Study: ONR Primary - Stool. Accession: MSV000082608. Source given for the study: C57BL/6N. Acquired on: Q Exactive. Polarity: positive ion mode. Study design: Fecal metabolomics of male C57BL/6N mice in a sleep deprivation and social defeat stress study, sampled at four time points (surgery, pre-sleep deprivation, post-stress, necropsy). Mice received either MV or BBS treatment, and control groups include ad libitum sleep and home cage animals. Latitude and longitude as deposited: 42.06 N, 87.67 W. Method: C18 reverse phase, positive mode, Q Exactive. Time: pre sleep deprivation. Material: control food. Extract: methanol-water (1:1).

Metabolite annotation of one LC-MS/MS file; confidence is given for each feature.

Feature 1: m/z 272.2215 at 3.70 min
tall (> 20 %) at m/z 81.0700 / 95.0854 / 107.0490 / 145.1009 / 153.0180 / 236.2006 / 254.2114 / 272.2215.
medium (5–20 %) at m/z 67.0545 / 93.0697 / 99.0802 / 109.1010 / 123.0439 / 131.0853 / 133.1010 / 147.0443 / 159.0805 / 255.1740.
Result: Fragments: 254.2114 C15H28NO2+, 236.2006 C15H26NO+, 107.0490 C7H7O+. Composition C15H30NO3+; not identified further.

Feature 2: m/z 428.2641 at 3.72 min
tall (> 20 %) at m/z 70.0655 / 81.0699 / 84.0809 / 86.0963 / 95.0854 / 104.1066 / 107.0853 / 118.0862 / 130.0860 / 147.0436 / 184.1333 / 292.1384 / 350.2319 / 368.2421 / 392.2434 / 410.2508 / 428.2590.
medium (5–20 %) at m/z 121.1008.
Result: Composition C22H38NO7+; not identified further.

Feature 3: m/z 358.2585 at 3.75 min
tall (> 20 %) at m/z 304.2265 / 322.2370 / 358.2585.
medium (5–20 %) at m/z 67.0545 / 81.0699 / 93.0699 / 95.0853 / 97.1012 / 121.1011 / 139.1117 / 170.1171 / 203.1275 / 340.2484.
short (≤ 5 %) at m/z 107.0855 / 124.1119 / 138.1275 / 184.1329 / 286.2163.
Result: Assigned ions: 340.2484 C19H34NO4+, 322.2370 C19H32NO3+, 304.2265 C19H30NO2+. C19H36NO5+; most likely C19H35NO5 as [M+H]+. No structure assigned.

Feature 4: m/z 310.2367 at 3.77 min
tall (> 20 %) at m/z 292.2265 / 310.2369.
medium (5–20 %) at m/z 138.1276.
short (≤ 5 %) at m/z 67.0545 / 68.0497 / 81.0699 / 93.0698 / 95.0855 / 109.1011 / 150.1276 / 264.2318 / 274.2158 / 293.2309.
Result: Assigned ions: 292.2265 C18H30NO2+, 109.1011 C8H13+, 81.0699 C6H9+. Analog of FA 18:3;O2; mass difference -0.9840, +HN -O. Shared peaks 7, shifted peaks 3. Likely C18H31NO3, observed as [M+H]+. Treat the relationship as a lead only.

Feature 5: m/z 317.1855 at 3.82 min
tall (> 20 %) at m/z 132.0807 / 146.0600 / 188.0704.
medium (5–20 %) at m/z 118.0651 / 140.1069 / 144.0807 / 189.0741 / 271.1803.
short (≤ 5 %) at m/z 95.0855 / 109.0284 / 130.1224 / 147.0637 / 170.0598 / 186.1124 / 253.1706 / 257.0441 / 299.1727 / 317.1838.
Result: Fragments: 188.0704 C11H10NO2+, 146.0600 C9H8NO+, 132.0807 C9H10N+. C18H25N2O3+; most likely C18H24N2O3 as [M+H]+. No structure assigned.

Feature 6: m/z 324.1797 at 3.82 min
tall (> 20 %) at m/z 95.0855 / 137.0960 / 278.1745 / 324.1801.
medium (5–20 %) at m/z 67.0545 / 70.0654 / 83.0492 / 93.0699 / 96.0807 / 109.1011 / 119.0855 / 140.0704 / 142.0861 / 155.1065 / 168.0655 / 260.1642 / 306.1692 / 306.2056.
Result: Fragments: 306.1692 C17H24NO4+, 278.1745 C16H24NO3+, 168.0655 C8H10NO3+, 142.0861 C7H12NO2+, 137.0960 C9H13O+, 95.0855 C7H11+. C17H26NO5+; most likely C17H25NO5 as [M+H]+. No structure assigned.

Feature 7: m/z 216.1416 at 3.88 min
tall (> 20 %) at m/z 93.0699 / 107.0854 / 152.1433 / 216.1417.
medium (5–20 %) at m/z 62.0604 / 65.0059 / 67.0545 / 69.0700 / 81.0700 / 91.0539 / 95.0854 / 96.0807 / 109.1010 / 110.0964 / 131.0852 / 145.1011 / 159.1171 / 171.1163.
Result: Main product ions: 152.1433 C10H18N+, 107.0854 C8H11+, 93.0699 C7H9+. C11H22NOS+; most likely C11H21NOS as [M+H]+. No structure assigned.

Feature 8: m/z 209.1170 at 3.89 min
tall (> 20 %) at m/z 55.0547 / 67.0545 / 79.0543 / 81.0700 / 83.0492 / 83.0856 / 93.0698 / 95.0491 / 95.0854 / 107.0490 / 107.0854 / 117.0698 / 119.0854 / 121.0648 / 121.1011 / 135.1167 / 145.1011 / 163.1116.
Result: Fragment formulas: 163.1116 C11H15O+, 145.1011 C11H13+, 135.1167 C10H15+, 107.0854 C8H11+, 95.0854 C7H11+, 93.0698 C7H9+. Level 3: related to the [M+H]+ ion of Dihydroactinidiolide, CC1(C)CCCC2(C)OC(=O)C=C12, with +CO (+27.9949 Da). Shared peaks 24, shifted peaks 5. That gives C12H16O3 ([M+H]+). The formula is firmer than the structure.

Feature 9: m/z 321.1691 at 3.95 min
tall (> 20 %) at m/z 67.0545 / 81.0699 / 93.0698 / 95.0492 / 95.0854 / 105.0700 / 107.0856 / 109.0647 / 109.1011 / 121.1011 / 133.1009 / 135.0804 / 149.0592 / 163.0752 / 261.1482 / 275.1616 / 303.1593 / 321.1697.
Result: Fragment formulas: 303.1593 C18H23O4+, 261.1482 C16H21O3+, 95.0492 C6H7O+, 81.0699 C6H9+. Composition C18H25O5+; not identified further.

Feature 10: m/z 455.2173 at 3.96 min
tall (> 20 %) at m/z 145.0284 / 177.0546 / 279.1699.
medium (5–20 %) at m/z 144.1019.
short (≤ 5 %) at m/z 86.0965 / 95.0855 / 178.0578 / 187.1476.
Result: C25H31N2O6+; most likely C25H30N2O6 as [M+H]+. No structure assigned. Likely class: Cinnamic acids and derivatives.
Ranked candidates for C25H30N2O6 [M+H]+: COc1cc(C=CC(=O)NCCCCCNC(=O)C=Cc2ccc(O)c(OC)c2)ccc1O (in silico) 0.21 | not listed 0.79

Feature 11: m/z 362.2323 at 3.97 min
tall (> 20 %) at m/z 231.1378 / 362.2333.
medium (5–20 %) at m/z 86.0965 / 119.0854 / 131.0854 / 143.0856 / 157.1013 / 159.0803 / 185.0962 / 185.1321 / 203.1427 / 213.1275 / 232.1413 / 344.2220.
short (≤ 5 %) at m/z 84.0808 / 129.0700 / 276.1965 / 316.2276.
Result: Fragment formulas: 344.2220 C21H30NO3+, 231.1378 C15H19O2+, 213.1275 C15H17O+, 185.1321 C14H17+, 131.0854 C10H11+, 86.0965 C5H12N+. C21H32NO4+; most likely C21H31NO4 as [M+H]+. No structure assigned.

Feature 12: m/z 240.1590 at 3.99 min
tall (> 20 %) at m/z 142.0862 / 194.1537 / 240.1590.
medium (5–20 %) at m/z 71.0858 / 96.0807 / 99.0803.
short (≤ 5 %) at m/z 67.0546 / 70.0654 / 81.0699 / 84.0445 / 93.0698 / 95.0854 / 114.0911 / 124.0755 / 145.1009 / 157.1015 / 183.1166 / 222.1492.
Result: Fragments: 194.1537 C12H20NO+, 142.0862 C7H12NO2+. Composition C13H22NO3+; not identified further.

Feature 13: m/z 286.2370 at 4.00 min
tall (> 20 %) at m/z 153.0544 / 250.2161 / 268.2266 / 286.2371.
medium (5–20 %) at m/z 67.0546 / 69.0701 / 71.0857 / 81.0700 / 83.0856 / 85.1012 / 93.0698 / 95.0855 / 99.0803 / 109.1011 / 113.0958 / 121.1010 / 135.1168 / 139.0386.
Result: Peaks explained: 268.2266 C16H30NO2+, 250.2161 C16H28NO+, 95.0855 C7H11+, 81.0700 C6H9+. Composition C16H32NO3+; not identified further.

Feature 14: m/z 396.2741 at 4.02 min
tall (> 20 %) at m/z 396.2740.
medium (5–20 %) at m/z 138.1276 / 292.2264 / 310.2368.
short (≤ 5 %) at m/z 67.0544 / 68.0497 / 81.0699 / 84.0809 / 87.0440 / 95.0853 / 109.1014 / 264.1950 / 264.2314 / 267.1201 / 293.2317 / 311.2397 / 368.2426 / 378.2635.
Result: Fragment formulas: 310.2368 C18H32NO3+, 292.2264 C18H30NO2+. Tentative composition C22H38NO5+.

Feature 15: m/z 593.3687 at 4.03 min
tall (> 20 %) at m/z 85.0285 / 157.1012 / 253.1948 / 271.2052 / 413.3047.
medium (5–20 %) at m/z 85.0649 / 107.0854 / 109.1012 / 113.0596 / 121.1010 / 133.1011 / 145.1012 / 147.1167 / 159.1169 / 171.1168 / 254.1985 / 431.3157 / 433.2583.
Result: C33H53O9+; most likely C33H52O9 as [M+H]+. No structure assigned. Likely class: Steroids and steroid derivatives.

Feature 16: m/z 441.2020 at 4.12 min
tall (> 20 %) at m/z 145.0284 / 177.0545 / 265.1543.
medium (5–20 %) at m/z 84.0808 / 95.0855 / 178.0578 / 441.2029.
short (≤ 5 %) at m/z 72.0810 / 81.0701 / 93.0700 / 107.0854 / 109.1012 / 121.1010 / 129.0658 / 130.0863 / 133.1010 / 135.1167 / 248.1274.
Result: Fragment formulas: 265.1543 C14H21N2O3+, 177.0545 C10H9O3+, 145.0284 C9H5O2+, 84.0808 C5H10N+. C24H29N2O6+; most likely C24H28N2O6 as [M+H]+. No structure assigned. Likely class: Cinnamic acids and derivatives.
Ranked candidates for C24H28N2O6 [M+H]+: Diferuloyl putrescine, COc1cc(C=CC(=O)NCCCCNC(=O)C=Cc2ccc(O)c(OC)c2)ccc1O 0.30 | not listed 0.70

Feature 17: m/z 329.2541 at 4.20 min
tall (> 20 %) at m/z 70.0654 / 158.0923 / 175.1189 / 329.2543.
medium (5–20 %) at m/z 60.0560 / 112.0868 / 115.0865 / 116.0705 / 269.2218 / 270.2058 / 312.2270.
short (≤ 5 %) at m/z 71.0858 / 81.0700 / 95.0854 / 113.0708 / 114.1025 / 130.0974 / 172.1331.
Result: Main product ions: 175.1189 C6H15N4O2+, 158.0923 C6H12N3O2+, 70.0654 C4H8N+. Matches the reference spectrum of C10:0 N-Acyl Arginine. Formula C16H32N4O3, ion [M+H]+, structure CCCCCCCCCC(=O)NC(CCCN=C(N)N)C(=O)O.

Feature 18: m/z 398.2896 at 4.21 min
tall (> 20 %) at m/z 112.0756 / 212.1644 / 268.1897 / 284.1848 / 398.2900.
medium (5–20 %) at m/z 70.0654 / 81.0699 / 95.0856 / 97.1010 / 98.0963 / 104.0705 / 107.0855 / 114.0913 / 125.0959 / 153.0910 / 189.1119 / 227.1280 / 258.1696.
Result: Fragments: 284.1848 C15H26NO4+, 268.1897 C15H26NO3+, 212.1644 C12H22NO2+, 125.0959 C8H13O+, 112.0756 C6H10NO+, 70.0654 C4H8N+. C22H40NO5+; most likely C22H39NO5 as [M+H]+. No structure assigned.

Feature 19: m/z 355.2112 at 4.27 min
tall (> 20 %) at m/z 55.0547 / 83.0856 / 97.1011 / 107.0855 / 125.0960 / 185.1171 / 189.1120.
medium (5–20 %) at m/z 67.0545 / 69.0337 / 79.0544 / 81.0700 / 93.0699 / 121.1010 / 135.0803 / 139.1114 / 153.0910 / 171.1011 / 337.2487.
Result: Peaks explained: 189.1120 C9H17O4+, 185.1171 C10H17O3+, 125.0960 C8H13O+, 107.0855 C8H11+, 97.1011 C7H13+, 83.0856 C6H11+. Tentative composition C19H31O6+.

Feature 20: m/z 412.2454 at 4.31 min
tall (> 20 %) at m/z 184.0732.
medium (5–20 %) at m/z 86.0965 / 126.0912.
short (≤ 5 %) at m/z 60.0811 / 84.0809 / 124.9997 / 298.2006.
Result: Fragment formulas: 184.0732 C5H15NO4P+, 126.0912 C7H12NO+, 86.0965 C5H12N+. Composition C18H39NO7P+; not identified further. Likely class: Glycerophospholipids.

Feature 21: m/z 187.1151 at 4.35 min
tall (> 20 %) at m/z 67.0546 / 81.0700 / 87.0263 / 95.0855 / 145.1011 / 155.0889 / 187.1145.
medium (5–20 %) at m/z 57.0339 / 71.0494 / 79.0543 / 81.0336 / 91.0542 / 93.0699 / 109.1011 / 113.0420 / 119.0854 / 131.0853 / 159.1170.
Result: Peaks explained: 155.0889 C9H15S+, 109.1011 C8H13+, 95.0855 C7H11+, 87.0263 C4H7S+, 81.0700 C6H9+, 67.0546 C5H7+. Composition C10H19OS+; not identified further.

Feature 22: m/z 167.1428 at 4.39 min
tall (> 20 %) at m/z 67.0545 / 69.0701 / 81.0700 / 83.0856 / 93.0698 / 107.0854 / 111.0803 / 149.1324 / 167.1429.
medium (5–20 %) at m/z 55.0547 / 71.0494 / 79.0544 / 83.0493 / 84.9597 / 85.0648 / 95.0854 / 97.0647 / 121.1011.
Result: Fragment formulas: 149.1324 C11H17+, 83.0856 C6H11+, 81.0700 C6H9+, 69.0701 C5H9+. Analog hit: 12-Hydroxy lauric acid | O=C(O)CCCCCCCCCCCO | [M+H-2H2O]+ | delta -14.0157 | -CH2. (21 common, 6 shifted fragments) Ion formula C11H19O+.

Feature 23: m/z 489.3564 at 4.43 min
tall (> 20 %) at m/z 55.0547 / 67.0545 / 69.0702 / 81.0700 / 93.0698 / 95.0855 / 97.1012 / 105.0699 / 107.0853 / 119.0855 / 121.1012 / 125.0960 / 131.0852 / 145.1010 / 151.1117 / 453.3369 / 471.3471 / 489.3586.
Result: Main product ions: 471.3471 C30H47O4+, 453.3369 C30H45O3+, 151.1117 C10H15O+, 95.0855 C7H11+, 81.0700 C6H9+, 69.0702 C5H9+. Precursor ion composition C30H49O5+; no structure assigned.

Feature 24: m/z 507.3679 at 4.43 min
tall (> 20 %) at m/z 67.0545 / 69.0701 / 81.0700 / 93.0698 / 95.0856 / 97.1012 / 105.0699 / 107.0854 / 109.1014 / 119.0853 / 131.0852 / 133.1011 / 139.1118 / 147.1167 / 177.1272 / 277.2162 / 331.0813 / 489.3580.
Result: Fragment formulas: 489.3580 C30H49O5+, 95.0856 C7H11+, 93.0698 C7H9+, 81.0700 C6H9+, 69.0701 C5H9+, 67.0545 C5H7+. Composition C30H51O6+; not identified further.

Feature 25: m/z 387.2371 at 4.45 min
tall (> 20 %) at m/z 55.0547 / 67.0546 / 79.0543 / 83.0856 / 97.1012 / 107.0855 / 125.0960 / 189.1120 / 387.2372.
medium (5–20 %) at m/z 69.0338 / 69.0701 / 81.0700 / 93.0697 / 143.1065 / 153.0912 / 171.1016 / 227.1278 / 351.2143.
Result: Fragment formulas: 189.1120 C9H17O4+, 125.0960 C8H13O+, 97.1012 C7H13+, 55.0547 C4H7+. Composition C20H35O7+; not identified further.

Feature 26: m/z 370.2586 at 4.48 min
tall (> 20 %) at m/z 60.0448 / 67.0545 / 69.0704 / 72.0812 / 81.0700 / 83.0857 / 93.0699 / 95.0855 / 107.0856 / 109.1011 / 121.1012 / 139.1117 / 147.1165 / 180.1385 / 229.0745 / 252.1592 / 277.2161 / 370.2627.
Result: Assigned ions: 139.1117 C9H15O+, 95.0855 C7H11+, 60.0448 C2H6NO+. Composition C20H36NO5+; not identified further.

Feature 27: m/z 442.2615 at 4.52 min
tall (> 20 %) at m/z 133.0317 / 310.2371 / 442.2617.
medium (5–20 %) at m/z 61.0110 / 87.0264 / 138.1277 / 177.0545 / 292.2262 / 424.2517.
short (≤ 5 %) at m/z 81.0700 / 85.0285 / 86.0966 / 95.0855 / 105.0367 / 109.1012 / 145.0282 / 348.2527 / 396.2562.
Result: Fragments: 424.2517 C23H38NO4S+, 310.2371 C18H32NO3+, 292.2262 C18H30NO2+, 138.1277 C9H16N+, 133.0317 C5H9O2S+, 87.0264 C4H7S+. C23H40NO5S+; most likely C23H39NO5S as [M+H]+. No structure assigned.

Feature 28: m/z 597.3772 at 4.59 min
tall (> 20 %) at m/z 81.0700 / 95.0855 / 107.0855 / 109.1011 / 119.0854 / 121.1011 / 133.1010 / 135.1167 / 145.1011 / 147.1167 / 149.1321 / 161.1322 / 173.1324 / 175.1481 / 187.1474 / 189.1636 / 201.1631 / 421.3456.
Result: Fragments: 189.1636 C14H21+, 135.1167 C10H15+, 121.1011 C9H13+, 109.1011 C8H13+, 107.0855 C8H11+, 95.0855 C7H11+. Composition C36H53O7+; not identified further.

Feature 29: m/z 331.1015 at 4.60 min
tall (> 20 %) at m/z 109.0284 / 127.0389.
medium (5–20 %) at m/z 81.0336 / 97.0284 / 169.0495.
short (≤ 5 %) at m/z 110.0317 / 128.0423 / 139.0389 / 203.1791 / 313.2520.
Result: Peaks explained: 169.0495 C8H9O4+, 127.0389 C6H7O3+, 109.0284 C6H5O2+, 81.0336 C5H5O+. Composition C14H19O9+; not identified further.
Ranked candidates for C14H20O10 [M+H-H2O]+: CC(=O)OCC1OC(O)C(OC(C)=O)C(OC(C)=O)C1OC(C)=O 0.18 | not listed 0.82
